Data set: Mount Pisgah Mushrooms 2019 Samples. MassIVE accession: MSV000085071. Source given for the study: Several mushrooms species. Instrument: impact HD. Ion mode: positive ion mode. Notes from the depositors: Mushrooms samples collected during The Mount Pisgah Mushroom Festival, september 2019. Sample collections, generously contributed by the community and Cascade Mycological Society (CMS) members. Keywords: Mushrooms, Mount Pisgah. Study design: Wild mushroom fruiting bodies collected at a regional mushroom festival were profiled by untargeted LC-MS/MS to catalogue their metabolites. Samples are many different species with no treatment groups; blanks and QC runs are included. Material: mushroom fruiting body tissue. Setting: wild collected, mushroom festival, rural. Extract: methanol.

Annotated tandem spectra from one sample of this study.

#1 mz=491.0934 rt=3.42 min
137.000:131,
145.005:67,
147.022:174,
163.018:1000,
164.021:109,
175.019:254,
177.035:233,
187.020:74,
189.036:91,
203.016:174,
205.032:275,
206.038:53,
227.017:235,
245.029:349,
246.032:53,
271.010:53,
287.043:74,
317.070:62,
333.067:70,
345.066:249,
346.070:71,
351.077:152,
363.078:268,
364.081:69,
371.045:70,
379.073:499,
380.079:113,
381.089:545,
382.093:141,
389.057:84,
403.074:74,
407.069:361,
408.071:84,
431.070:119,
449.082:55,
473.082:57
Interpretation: Formula only (level 4): ion C14H16FN8O11+; adduct uncertain.
Annotated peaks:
137.000 C2H2FN2O4+
145.005 C4H2FN2O3+
287.043 C9H8FN4O6+
431.070 C12H12FN8O9+ (C2H4O2 lost)
449.082 C12H14FN8O10+ (C2H2O lost)
473.082 C14H14FN8O10+ (H2O lost)

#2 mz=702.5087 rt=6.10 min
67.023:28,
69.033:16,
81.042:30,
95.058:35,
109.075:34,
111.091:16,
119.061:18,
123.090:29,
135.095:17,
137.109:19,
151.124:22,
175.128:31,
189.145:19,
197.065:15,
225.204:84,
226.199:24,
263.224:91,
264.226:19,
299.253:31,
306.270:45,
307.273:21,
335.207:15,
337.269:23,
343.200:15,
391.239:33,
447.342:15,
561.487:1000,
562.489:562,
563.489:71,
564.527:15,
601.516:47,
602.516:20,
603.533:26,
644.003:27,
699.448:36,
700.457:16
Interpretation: phosphatidylethanolamine; PE 33:2; C38H72NO8P; [M+H]+. Sum composition; the individual chains are not resolved.
Annotated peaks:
561.487 C36H65O4+ (C2H8NO4P lost)

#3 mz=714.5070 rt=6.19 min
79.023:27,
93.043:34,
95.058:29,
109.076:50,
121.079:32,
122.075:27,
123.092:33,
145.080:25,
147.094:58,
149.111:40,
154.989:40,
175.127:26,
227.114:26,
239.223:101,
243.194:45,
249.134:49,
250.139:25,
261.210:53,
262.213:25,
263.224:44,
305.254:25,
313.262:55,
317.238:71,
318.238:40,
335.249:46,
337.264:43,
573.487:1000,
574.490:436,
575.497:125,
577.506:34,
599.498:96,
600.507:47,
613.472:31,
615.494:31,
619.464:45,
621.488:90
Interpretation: Fragments are those of a phosphatidylethanolamine. Mass fits PE 34:3, C39H72NO8P, as [M+H]+.
Annotated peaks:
154.989 C6H4O3P+
243.194 C14H27O3+
573.487 C37H65O4+ (C2H8NO4P lost)

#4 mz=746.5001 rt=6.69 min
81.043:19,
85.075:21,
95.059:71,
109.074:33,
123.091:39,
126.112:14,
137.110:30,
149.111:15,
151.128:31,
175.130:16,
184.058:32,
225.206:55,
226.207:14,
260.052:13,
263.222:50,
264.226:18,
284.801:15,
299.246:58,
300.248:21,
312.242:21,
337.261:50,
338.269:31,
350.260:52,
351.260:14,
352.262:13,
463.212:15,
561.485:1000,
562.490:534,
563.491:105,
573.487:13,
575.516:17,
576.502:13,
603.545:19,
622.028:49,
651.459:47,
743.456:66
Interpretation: Fragments are those of a phosphatidylserine. Mass fits PS 33:2, C39H72NO10P, as [M+H]+.
Annotated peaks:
263.222 C14H31O4+
561.485 C36H65O4+ (C3H8NO6P lost)
651.459 C34H68O9P+ (C5H5NO lost)
